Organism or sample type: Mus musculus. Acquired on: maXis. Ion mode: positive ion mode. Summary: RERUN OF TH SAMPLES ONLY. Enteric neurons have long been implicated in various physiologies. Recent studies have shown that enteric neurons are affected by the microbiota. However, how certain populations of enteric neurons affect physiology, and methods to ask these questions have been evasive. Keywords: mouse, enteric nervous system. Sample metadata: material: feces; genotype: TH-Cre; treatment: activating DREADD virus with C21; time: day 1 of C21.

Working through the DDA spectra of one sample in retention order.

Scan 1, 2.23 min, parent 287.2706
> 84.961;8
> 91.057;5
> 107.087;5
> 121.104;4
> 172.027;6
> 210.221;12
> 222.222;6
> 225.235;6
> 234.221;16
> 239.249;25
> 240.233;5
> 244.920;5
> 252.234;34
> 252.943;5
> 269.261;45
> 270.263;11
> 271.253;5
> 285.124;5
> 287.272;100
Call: Ion formula C16H35N2O2+; adduct and structure open.
Peak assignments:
  m/z 107.087 C8H11+
  m/z 222.222 C15H28N+ (loss of CH7NO2)
  m/z 225.235 C14H29N2+ (loss of C2H6O2)
  m/z 239.249 C15H31N2+ (loss of CH4O2)
  m/z 240.233 C15H30NO+ (loss of CH5NO)
  m/z 252.234 C16H30NO+ (loss of H2O + NH3)
  m/z 269.261 C16H33N2O+ (loss of H2O)
  m/z 287.272 C16H35N2O2+ precursor

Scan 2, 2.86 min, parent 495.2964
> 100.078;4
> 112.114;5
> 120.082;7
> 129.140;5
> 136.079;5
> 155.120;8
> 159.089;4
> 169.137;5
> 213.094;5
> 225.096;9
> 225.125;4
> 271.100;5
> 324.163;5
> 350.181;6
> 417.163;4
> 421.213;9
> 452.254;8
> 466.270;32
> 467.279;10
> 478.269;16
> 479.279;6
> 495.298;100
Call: C28H39N4O4+; most likely C28H38N4O4 as [M+H]+. No structure assigned.
Peak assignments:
  m/z 100.078 C5H10NO+
  m/z 112.114 C7H14N+
  m/z 120.082 C8H10N+
  m/z 129.140 C7H17N2+
  m/z 136.079 C8H10NO+
  m/z 155.120 C8H15N2O+
  m/z 159.089 C5H11N4O2+
  m/z 169.137 C9H17N2O+
  m/z 213.094 C14H13O2+
  m/z 225.096 C15H13O2+
  m/z 225.125 C11H17N2O3+
  m/z 324.163 C20H22NO3+
  m/z 350.181 C22H24NO3+
  m/z 421.213 C25H29N2O4+ (loss of C3H10N2)
  m/z 452.254 C26H34N3O4+ (loss of C2H5N)
  m/z 466.270 C27H36N3O4+ (loss of CH3N)
  m/z 495.298 C28H39N4O4+ precursor
Candidates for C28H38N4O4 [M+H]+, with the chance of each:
  O=C1CC2NCCCNCCCCN(CCCN1)C(=O)CCc1ccc(O)c(c1)Oc1ccc2cc1 (in silico), p=8%
  O=C1CC2NCCCNCCCCN(CCCN1)C(=O)C(Cc1ccc(O)cc1)c1cc2ccc1O (in silico), p=3%
  not listed, p=89%

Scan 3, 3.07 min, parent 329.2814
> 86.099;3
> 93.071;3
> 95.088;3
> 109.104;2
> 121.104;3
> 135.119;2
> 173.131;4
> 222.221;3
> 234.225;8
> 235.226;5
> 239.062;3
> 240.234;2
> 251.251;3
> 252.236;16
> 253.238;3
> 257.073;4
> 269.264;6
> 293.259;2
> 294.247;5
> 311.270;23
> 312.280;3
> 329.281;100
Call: Ion formula C18H37N2O3+; adduct and structure open.
Peak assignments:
  m/z 86.099 C5H12N+
  m/z 93.071 C7H9+
  m/z 95.088 C7H11+
  m/z 109.104 C8H13+
  m/z 121.104 C9H13+
  m/z 135.119 C10H15+
  m/z 173.131 C8H17N2O2+
  m/z 234.225 C16H28N+ (loss of C2H9NO3)
  m/z 240.234 C15H30NO+ (loss of C3H7NO2)
  m/z 251.251 C16H31N2+ (loss of C2H6O3)
  m/z 252.236 C16H30NO+ (loss of C2H7NO2)
  m/z 269.264 C16H33N2O+ (loss of C2H4O2)
  m/z 293.259 C18H33N2O+ (loss of 2 H2O)
  m/z 294.247 C18H32NO2+ (loss of H2O + NH3)
  m/z 311.270 C18H35N2O2+ (loss of H2O)
  m/z 329.281 C18H37N2O3+ precursor

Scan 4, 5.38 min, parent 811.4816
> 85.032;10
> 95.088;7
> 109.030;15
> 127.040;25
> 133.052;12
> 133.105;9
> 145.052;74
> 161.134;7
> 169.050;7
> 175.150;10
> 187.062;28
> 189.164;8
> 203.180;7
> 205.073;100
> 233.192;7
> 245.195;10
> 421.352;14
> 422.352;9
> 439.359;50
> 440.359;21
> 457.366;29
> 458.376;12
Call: C43H71O14+; most likely C43H70O14 as [M+H]+. No structure assigned. Class: Prenol lipids.
Peak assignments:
  m/z 95.088 C7H11+
  m/z 109.030 C6H5O2+
  m/z 127.040 C6H7O3+
  m/z 133.052 C5H9O4+
  m/z 145.052 C6H9O4+
  m/z 161.134 C12H17+
  m/z 169.050 C8H9O4+
  m/z 175.150 C13H19+
  m/z 187.062 C8H11O5+
  m/z 189.164 C14H21+
  m/z 203.180 C15H23+
  m/z 205.073 C8H13O6+
  m/z 233.192 C16H25O+
  m/z 245.195 C17H25O+
  m/z 421.352 C30H45O+
  m/z 439.359 C30H47O2+

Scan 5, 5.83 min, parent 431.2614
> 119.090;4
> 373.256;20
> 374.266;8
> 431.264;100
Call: C20H40NaO8+; most likely C20H40O8 as [M+Na]+. No structure assigned. Class: Carboxylic acids and derivatives.
Peak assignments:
  m/z 373.256 C18H38NaO6+ (loss of C2H2O2)
  m/z 431.264 C20H40NaO8+ precursor
Candidates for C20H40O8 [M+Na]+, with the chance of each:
  CCCCCCCCOCCOCCOCCOCCOCCOCC(=O)O, p=46%
  not listed, p=54%

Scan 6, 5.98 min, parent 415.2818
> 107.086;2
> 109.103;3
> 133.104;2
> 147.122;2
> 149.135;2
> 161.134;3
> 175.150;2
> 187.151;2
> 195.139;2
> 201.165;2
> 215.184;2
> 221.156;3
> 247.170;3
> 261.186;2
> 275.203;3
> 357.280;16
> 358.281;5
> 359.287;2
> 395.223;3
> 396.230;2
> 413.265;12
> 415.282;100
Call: [M+Na]+ of C24H40O4: Deoxycholic acid, CC(CCC(=O)O)C1CCC2C3CCC4CC(O)CCC4(C)C3CC(O)C12C, or an isomer much like it. Class: Steroids and steroid derivatives.
Peak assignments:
  m/z 109.103 C8H13+
  m/z 133.104 C10H13+
  m/z 149.135 C11H17+
  m/z 161.134 C12H17+
  m/z 175.150 C13H19+
  m/z 187.151 C14H19+
  m/z 215.184 C16H23+
  m/z 415.282 C24H40NaO4+ precursor
Candidates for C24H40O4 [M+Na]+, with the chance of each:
  Deoxycholic acid, CC(CCC(=O)O)C1CCC2C3CCC4CC(O)CCC4(C)C3CC(O)C12C, p=45%
  CC(CCC(=O)O)C1CCC2C3CCC4CC(O)CCC4(C)C3C(O)CC12C, p=6%
  ChenoDeoxyCholic acid, CC(CCC(=O)O)C1CCC2C3C(O)CC4CC(O)CCC4(C)C3CCC12C, p=5%
  CC(CCC(=O)O)C1CC(O)C2C3CCC4CC(O)CCC4(C)C3CCC12C, p=3%
  Avideoxycholic acid, CC(CCC(=O)O)C1C(O)CC2C3CCC4CC(O)CCC4(C)C3CCC21C, p=3%
  not listed, p=38%

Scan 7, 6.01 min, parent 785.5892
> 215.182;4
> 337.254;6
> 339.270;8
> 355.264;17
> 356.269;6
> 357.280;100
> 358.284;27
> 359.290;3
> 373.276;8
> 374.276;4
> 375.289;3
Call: Ion formula C48H81O8+; adduct and structure open. Class: Steroids and steroid derivatives.
Peak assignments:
  m/z 337.254 C24H33O+
  m/z 339.270 C24H35O+
  m/z 355.264 C24H35O2+
  m/z 357.280 C24H37O2+
  m/z 373.276 C24H37O3+
Candidates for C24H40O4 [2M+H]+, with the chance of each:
  Deoxycholic acid, CC(CCC(=O)O)C1CCC2C3CCC4CC(O)CCC4(C)C3CC(O)C12C, p=30%
  ChenoDeoxyCholic acid, CC(CCC(=O)O)C1CCC2C3C(O)CC4CC(O)CCC4(C)C3CCC12C, p=13%
  Hyodeoxycholic acid, CC(CCC(=O)O)C1CCC2C3CC(O)C4CC(O)CCC4(C)C3CCC12C, p=5%
  CC(CCC(=O)O)C1CCC2C3CCC4CC(O)CCC4(C)C3C(O)CC12C, p=4%
  1beta,3alpha-Dihydroxy-5beta-cholan-24-oic Acid, CC(CCC(=O)O)C1CCC2C3CCC4CC(O)CC(O)C4(C)C3CCC12C, p=3%
  not listed, p=45%

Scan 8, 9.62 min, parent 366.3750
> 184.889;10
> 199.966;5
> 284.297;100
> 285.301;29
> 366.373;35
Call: C24H48NO+; most likely C24H47NO as [M+H]+. No structure assigned.
Peak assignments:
  m/z 284.297 C18H38NO+ (loss of C6H10)
  m/z 366.373 C24H48NO+ precursor
Candidates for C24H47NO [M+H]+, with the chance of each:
  N-cyclohexyloctadecanamide, CCCCCCCCCCCCCCCCCC(=O)NC1CCCCC1, p=46%
  not listed, p=54%
